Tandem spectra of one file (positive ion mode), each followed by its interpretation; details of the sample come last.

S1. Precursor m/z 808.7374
LOW, <15% at m/z 521.4537 / 523.4706 [C33H63O4+] / 535.4360 / 551.4982 / 579.5282 / 605.5545 / 791.6766.
MID, 15-50% at m/z 88.1143 / 549.4878 [C35H65O4+].
HIGH, >50% at m/z 577.5180 [C37H69O4+] / 808.7253.
Identity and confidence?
C50H98NO6+; most likely C50H94O6 as [M+NH4]+. No structure assigned. Class: Glycerolipids. Confidence 0.95. Eluted at 9.4 min.

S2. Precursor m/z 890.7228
LOW, <15% at m/z 279.2329 [C18H31O2+] / 589.4817 / 595.4707 / 619.5292 [C39H71O5+].
MID, 15-50% at m/z 575.5033 [C37H67O4+] / 593.5127 [C37H69O5+] / 603.5347 [C39H71O4+] / 873.7511.
HIGH, >50% at m/z 577.5175 [C37H69O4+] / 591.4966 [C37H67O5+] / 617.5119 [C39H69O5+].
Which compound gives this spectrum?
Ion formula probably C57H96NO6+. Eluted at 9.5 min.

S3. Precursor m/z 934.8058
LOW, <15% at m/z 88.1137 / 259.2065 [C18H27O+] / 261.2232 [C18H29O+] / 277.2179 [C18H29O2+] / 339.2920 [C21H39O3+] / 341.3062 / 531.3978 / 589.4836 [C37H65O5+] / 599.5015 / 601.5197 [C39H69O4+] / 603.5286 / 623.5026 / 625.5190 / 633.5062 [C39H69O6+] / 643.5257 / 759.6471 [C48H87O6+] / 775.6414 [C48H87O7+] / 799.6794 / 865.7684 / 881.7580 [C57H101O6+ (2 H2O + NH3 lost)] / 916.7909 / 917.7324.
MID, 15-50% at m/z 605.5500 [C39H73O4+] / 615.4958 / 617.5134 [C39H69O5+] / 883.7700 [C56H101NO6+•] / 899.7672 [C57H103O7+ (H2O + NH3 lost)].
HIGH, >50% at m/z 934.8028 [C57H108NO8+ precursor].
Identity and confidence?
The ion is C57H108NO8+. Confidence 0.95. Eluted at 9.5 min.

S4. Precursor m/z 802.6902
LOW, <15% at m/z 161.1320 [C12H17+] / 502.3959 / 503.4045 / 507.4381 / 517.4210 / 519.4384 [C33H59O4+] / 520.5073 [C34H66NO2+] / 522.5219 / 527.4048 / 528.4093 / 529.4146 [C33H55NO4+•] / 531.4376 / 540.5331 [C34H70NO3+] / 543.4398 [C35H59O4+] / 545.4554 [C35H61O4+] / 559.4694 [C36H63O4+] / 573.4861 [C37H65O4+] / 577.5159 / 585.4829 / 587.5020 [C38H67O4+] / 599.5006 [C39H67O4+] / 601.5145 / 784.7485 / 785.6605.
MID, 15-50% at m/z 505.4244 [C32H57O4+] / 578.5206 / 579.5237.
HIGH, >50% at m/z 802.6870 [C50H92NO6+ precursor].
Annotation?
Level 4: C50H92NO6+. Eluted at 9.5 min.

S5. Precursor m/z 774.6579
LOW, <15% at m/z 161.1327 [C12H17+] / 494.4261 / 518.4778 / 519.4376 / 529.4291 / 545.4692 / 546.4619 / 574.4937 / 602.5219 / 756.6575.
MID, 15-50% at m/z 501.3890 / 551.5018 [C35H67O4+].
HIGH, >50% at m/z 774.6638 [C48H88NO6+ precursor].
Which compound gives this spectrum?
C48H88NO6+; most likely C48H84O6 as [M+NH4]+. No structure assigned. Confidence 0.92. Eluted at 9.5 min.
Chance of each structure for C48H84O6 [M+NH4]+: 30% CCCCCCCCCCCCCCCC(=O)OCC(COC(=O)CCCCCCCCCCCCCCC)OC(=O)C(C)c1ccc(CC(C)C)cc1 | 5% CCCCCCCCCCCCCCCC(=O)OCC(COC(=O)C(C)c1ccc(CC(C)C)cc1)OC(=O)CCCCCCCCCCCCCCC (in silico) | 65% something else

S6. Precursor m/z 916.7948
LOW, <15% at m/z 279.2334 / 571.4701 / 577.5186 [C37H69O4+] / 595.4717 / 597.4873 / 599.5024 / 615.4993 [C39H67O5+] / 621.4871 / 643.5297 [C41H71O5+] / 773.6294 / 881.7566 [C57H101O6+ (H2O + NH3 lost)].
MID, 15-50% at m/z 601.5192 [C39H69O4+] / 603.5345 [C39H71O4+] / 619.5292 [C39H71O5+] / 899.7668 [C57H103O7+ (NH3 lost)].
HIGH, >50% at m/z 617.5133 [C39H69O5+] / 916.7876.
What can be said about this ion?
Ion C57H106NO7+; neutral C57H102O7, RDBE 7; structure open. Eluted at 9.5 min.

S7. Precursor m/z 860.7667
LOW, <15% at m/z 88.1137 / 313.2730 / 547.4722 / 573.4858 / 577.5175 [C37H69O4+] / 587.4626 / 601.5177 [C39H69O4+] / 603.5347 [C39H71O4+].
MID, 15-50% at m/z 575.5047 [C37H67O4+] / 843.7048.
HIGH, >50% at m/z 549.4870 [C35H65O4+].
What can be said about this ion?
C54H102NO6+; most likely C54H98O6 as [M+NH4]+. No structure assigned. Confidence 0.95. Eluted at 9.6 min.

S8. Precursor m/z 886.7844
LOW, <15% at m/z 88.1143 / 573.4874 / 587.4645 / 599.5031 [C39H67O4+] / 601.5180 [C39H69O4+] / 603.5330 / 613.4818.
MID, 15-50% at m/z 869.7209.
HIGH, >50% at m/z 575.5027 [C37H67O4+].
What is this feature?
The ion is C56H104NO6+. Class: Glycerolipids. Confidence 0.99. Eluted at 9.6 min.

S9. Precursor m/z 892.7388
LOW, <15% at m/z 261.2217 [C18H29O+] / 263.2367 / 281.2465 / 335.2582 / 337.2733 [C21H37O3+] / 545.4568 / 571.4720 [C37H63O4+] / 573.4875 [C37H65O4+] / 579.5281 / 591.4977 / 618.5198 / 621.4872 [C41H65O4+] / 649.5188 / 857.7031 [C57H93O5+ (H2O + NH3 lost)].
MID, 15-50% at m/z 577.5186 [C37H69O4+] / 593.5134 [C37H69O5+] / 595.4719 [C39H63O4+] / 599.5037 [C39H67O4+] / 875.7145 [C57H95O6+ (NH3 lost)].
HIGH, >50% at m/z 597.4873 [C39H65O4+] / 619.5288 [C39H71O5+] / 892.7473 [C57H98NO6+ precursor].
Best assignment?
Level 3: TG 54:8 | C57H94O6 | [M+NH4]+. Eluted at 9.6 min.

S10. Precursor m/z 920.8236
LOW, <15% at m/z 575.5016 [C37H67O4+] / 576.5058 / 577.5139 / 578.5220 / 579.5266 / 598.4916 / 599.4929 [C35H67O7+] / 604.5375 / 618.5197 / 619.5288 [C39H71O5+] / 623.4963 / 624.5088 / 625.5118 / 629.5495 / 631.5649 [C41H75O4+] / 646.5483 / 647.5541 [C40H73NO5+•] / 867.7781 [C57H103O5+ (2 H2O + NH3 lost)] / 871.7357 / 903.7297 / 903.7932.
MID, 15-50% at m/z 601.5192 / 603.5349 [C39H71O4+] / 605.5473 / 620.5330 / 621.5364 [C38H71NO5+•] / 885.7896 [C57H105O6+ (H2O + NH3 lost)].
HIGH, >50% at m/z 920.8105.
Identity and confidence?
The ion is C57H110NO7+. Confidence 0.98. Eluted at 9.6 min.

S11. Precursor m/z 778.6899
LOW, <15% at m/z 263.2372 [C18H31O+] / 491.4075 [C31H55O4+] / 493.4238 [C31H57O4+] / 495.4394 [C31H59O4+] / 507.4403 [C32H59O4+] / 509.4573 / 521.4537 / 522.5239 [C34H68NO2+] / 533.4553 [C34H61O4+] / 535.4707 [C34H63O4+] / 540.5326 [C34H70NO3+] / 547.4708 [C35H63O4+] / 549.4870 [C35H65O4+] / 563.5034 [C36H67O4+] / 575.5026 [C37H67O4+] / 577.5182 [C37H69O4+] / 589.5178 [C38H69O4+] / 591.5363 [C38H71O4+] / 603.5320 [C39H71O4+] / 743.6456 / 760.7522 / 761.6657 [C48H89O6+ (NH3 lost)].
MID, 15-50% at m/z 479.4092 [C30H55O4+] / 481.4248 [C30H57O4+] / 505.4246 [C32H57O4+] / 519.4396 [C33H59O4+] / 561.4863 [C36H65O4+].
HIGH, >50% at m/z 778.6901 [C48H92NO6+ precursor].
Identity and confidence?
Level 3: TG 45:2 | C48H88O6 | [M+NH4]+. Eluted at 9.6 min.

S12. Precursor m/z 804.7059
LOW, <15% at m/z 263.2368 [C18H31O+] / 509.4555 [C32H61O4+] / 517.4264 [C33H57O4+] / 521.4556 [C33H61O4+] / 522.5233 [C34H68NO2+] / 531.4394 [C34H59O4+] / 533.4564 [C34H61O4+] / 535.4709 [C34H63O4+] / 540.5316 / 547.4706 [C35H63O4+] / 548.5410 / 549.4897 / 559.4708 [C36H63O4+] / 573.4860 [C37H65O4+] / 575.5021 [C37H67O4+] / 589.5169 [C38H69O4+] / 601.5178 [C39H69O4+] / 603.5302 / 769.6713 [C50H89O5+ (H2O + NH3 lost)] / 786.7646 / 787.6785 [C50H91O6+ (NH3 lost)].
MID, 15-50% at m/z 505.4244 [C32H57O4+] / 519.4396 [C33H59O4+] / 545.4552 [C35H61O4+] / 561.4871 [C36H65O4+] / 587.5012 [C38H67O4+].
HIGH, >50% at m/z 507.4398 [C32H59O4+] / 804.7038 [C50H94NO6+ precursor].
Which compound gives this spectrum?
Lipid: TG 47:3 (C50H90O6, [M+NH4]+). Sum composition; the individual chains are not resolved. Eluted at 9.7 min.

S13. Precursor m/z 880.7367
LOW, <15% at m/z 533.4514 / 547.4589 / 551.4984 / 559.4744 [C36H63O4+] / 561.4940 / 565.5234 / 571.4697 [C37H63O4+] / 573.4875 [C37H65O4+] / 579.4930 / 581.4476 [C37H59NO4+•] / 583.4712 [C38H63O4+] / 585.4872 [C38H65O4+] / 587.5015 [C38H67O4+] / 593.5172 [C37H69O5+] / 595.4711 [C39H63O4+] / 597.4865 [C39H65O4+] / 599.5020 [C39H67O4+] / 601.5094 / 607.5304 [C38H71O5+] / 621.4918 [C41H65O4+] / 623.4978 / 649.5190 [C43H69O4+] / 798.6696 [C51H90O6+•] / 845.6926 / 851.7194 [C55H95O6+ (CH3N lost)] / 862.8039 / 863.7088 [C56H95O6+ (NH3 lost)].
HIGH, >50% at m/z 880.7379 [C56H98NO6+ precursor].
Best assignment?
The ion is C56H98NO6+. Class: Glycerolipids. Confidence 0.98. Eluted at 9.7 min.

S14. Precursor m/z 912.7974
LOW, <15% at m/z 88.1139 / 599.4984 / 613.4806 [C39H65O5+] / 615.4965 / 877.7229.
MID, 15-50% at m/z 603.5333 [C39H71O4+] / 895.7344.
HIGH, >50% at m/z 601.5169 [C39H69O4+].
Annotation?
C58H106NO6+; most likely C58H102O6 as [M+NH4]+. No structure assigned. Confidence 0.98. Eluted at 9.7 min.

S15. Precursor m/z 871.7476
LOW, <15% at m/z 261.2202 / 339.2835 / 521.4513 [C28H61N2O6+] / 522.4503 [C32H60NO4+] / 548.4753 / 549.4778 / 550.4910 / 571.4690 [C32H63N2O6+] / 572.4703 [C36H62NO4+] / 573.4802 [C36H63NO4+•] / 574.4863 [C36H64NO4+] / 575.4943 [C36H65NO4+•] / 576.4947 / 577.5077 / 578.5093 / 596.4753 / 597.4743 [C38H63NO4+•] / 598.4868 [C38H64NO4+] / 599.4930 [C38H65NO4+•] / 600.4948 / 601.5119 [C38H67NO4+•] / 602.5153 [C38H68NO4+] / 626.5165 [C40H68NO4+] / 654.5344 / 836.7166 [C54H94NO5+ (H2O + NH3 lost)] / 853.7164.
MID, 15-50% at m/z 854.7198 [C54H96NO6+ (NH3 lost)].
HIGH, >50% at m/z 871.7460 [C54H99N2O6+ precursor].
Identity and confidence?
The ion is C54H99N2O6+. This ion alone may not settle the call. Confidence 0.92. Eluted at 9.7 min.

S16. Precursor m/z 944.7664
LOW, <15% at m/z 263.2366 / 293.2269 / 311.2362 [C22H31O+] / 337.2738 [C21H37O3+] / 597.4887 [C39H65O4+] / 601.5169 / 603.5338 / 617.5168 [C39H69O5+] / 623.5024 [C41H67O4+] / 625.5157 / 631.5651 [C41H75O4+] / 645.4894 / 645.5504 / 647.5034 [C43H67O4+] / 649.5186 [C43H69O4+] / 927.7405 [C61H99O6+ (NH3 lost)].
MID, 15-50% at m/z 599.5026 [C39H67O4+].
HIGH, >50% at m/z 944.7695 [C61H102NO6+ precursor].
Annotation?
Lipid: TG 58:10 (C61H98O6, [M+NH4]+). Eluted at 9.8 min.

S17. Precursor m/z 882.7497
LOW, <15% at m/z 197.0812 [C10H13O4+] / 198.0850 / 261.2222 [C18H29O+] / 325.2753 / 337.2767 / 535.4752 [C34H63O4+] / 559.4759 / 561.4885 [C36H65O4+] / 573.4937 / 583.4714 [C38H63O4+] / 587.5031 [C38H67O4+] / 589.5195 [C38H69O4+] / 595.4756 [C39H63O4+] / 597.4861 [C39H65O4+] / 599.5018 [C39H67O4+] / 601.5192 [C39H69O4+] / 611.4999 / 623.5042 [C41H67O4+] / 625.5171 / 847.7122 / 864.8167.
MID, 15-50% at m/z 585.4874 [C38H65O4+] / 865.7244 [C56H97O6+ (NH3 lost)].
HIGH, >50% at m/z 882.7542 [C56H100NO6+ precursor].
Which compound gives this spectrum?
Lipid: TG 53:6 (C56H96O6, [M+NH4]+). Eluted at 9.9 min.

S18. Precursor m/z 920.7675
LOW, <15% at m/z 203.1788 / 263.2365 / 269.2267 [C20H29+] / 287.2362 [C20H31O+] / 311.2376 [C22H31O+] / 313.2638 / 337.2743 [C21H37O3+] / 339.2892 [C21H39O3+] / 573.4874 [C37H65O4+] / 597.4863 [C39H65O4+] / 601.5189 [C39H69O4+] / 605.5483 / 619.5286 / 621.4866 [C41H65O4+] / 623.5015 [C41H67O4+] / 625.5172 [C41H69O4+] / 647.5040 [C43H67O4+] / 649.5172 [C43H69O4+] / 885.7286 / 903.7416 [C59H99O6+ (NH3 lost)] / 917.8220.
MID, 15-50% at m/z 575.5030 [C37H67O4+] / 599.5026 [C39H67O4+].
HIGH, >50% at m/z 920.7675 [C59H102NO6+ precursor].
Which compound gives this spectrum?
[M+NH4]+ of TG 56:8, C59H98O6 (rule-based lipid annotation). Eluted at 10.0 min.

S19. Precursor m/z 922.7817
LOW, <15% at m/z 203.1797 / 263.2356 / 269.2256 [C20H29+] / 287.2378 [C20H31O+] / 313.2552 [C22H33O+] / 337.2751 [C21H37O3+] / 339.2895 [C21H39O3+] / 573.4871 [C37H65O4+] / 575.5027 [C37H67O4+] / 576.5054 / 577.5073 / 597.4875 [C39H65O4+] / 599.5034 [C39H67O4+] / 603.5312 / 623.5018 [C41H67O4+] / 627.5339 [C41H71O4+] / 649.5156 / 651.5333 [C43H71O4+] / 887.7452 [C59H99O5+ (H2O + NH3 lost)] / 919.8271.
MID, 15-50% at m/z 601.5173 [C39H69O4+] / 625.5178 [C41H69O4+] / 905.7556 [C59H101O6+ (NH3 lost)].
HIGH, >50% at m/z 922.7816 [C59H104NO6+ precursor].
What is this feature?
Lipid: TG 56:7 (C59H100O6, [M+NH4]+). Eluted at 10.1 min.

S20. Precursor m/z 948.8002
LOW, <15% at m/z 313.2534 [C22H33O+] / 337.2729 [C21H37O3+] / 339.2894 [C21H39O3+] / 575.4948 / 599.5034 [C39H67O4+] / 601.5181 [C39H69O4+] / 602.5220 / 603.5259 / 625.5176 [C41H69O4+] / 627.5350 [C41H71O4+] / 649.5164 [C43H69O4+] / 653.5513 [C43H73O4+] / 931.7732 [C61H103O6+ (NH3 lost)].
MID, 15-50% at m/z 651.5316 [C43H71O4+].
HIGH, >50% at m/z 948.7993 [C61H106NO6+ precursor].
Annotation?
Lipid: TG 58:8 (C61H102O6, [M+NH4]+). Eluted at 10.1 min.

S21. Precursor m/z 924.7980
LOW, <15% at m/z 289.2530 / 313.2612 / 315.2676 [C22H35O+] / 339.2882 [C21H39O3+] / 575.5024 [C37H67O4+] / 576.5051 / 577.5156 / 578.5184 / 597.4833 / 599.5020 [C39H67O4+] / 601.5163 [C39H69O4+] / 602.5201 / 603.5282 / 624.5061 / 625.5165 [C41H69O4+] / 626.5184 / 629.5445 / 650.5209 / 651.5316 [C43H71O4+] / 653.5469 / 889.7602 [C59H101O5+ (H2O + NH3 lost)].
MID, 15-50% at m/z 627.5303 / 907.7684.
HIGH, >50% at m/z 924.7957 [C59H106NO6+ precursor].
Which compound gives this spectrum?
Level 4: C59H106NO6+. Eluted at 10.3 min.

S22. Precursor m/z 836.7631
LOW, <15% at m/z 538.4897 / 539.4875 / 549.4879 [C35H65O4+] / 551.5004 / 562.4874 / 565.5162 / 576.5015 / 591.5332 [C38H71O4+] / 819.7416.
MID, 15-50% at m/z 537.4860 [C34H65O4+] / 563.5011 [C36H67O4+] / 577.5154.
HIGH, >50% at m/z 836.7671 [C52H102NO6+ precursor].
Identity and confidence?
C52H102NO6+; most likely C52H98O6 as [M+NH4]+. No structure assigned. Confidence 0.99. Eluted at 10.3 min.

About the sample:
Source: Homo sapiens
Material: white adipose tissue
Method: positive ion mode
Dose: 1 uM
Time: 7 days
Dataset: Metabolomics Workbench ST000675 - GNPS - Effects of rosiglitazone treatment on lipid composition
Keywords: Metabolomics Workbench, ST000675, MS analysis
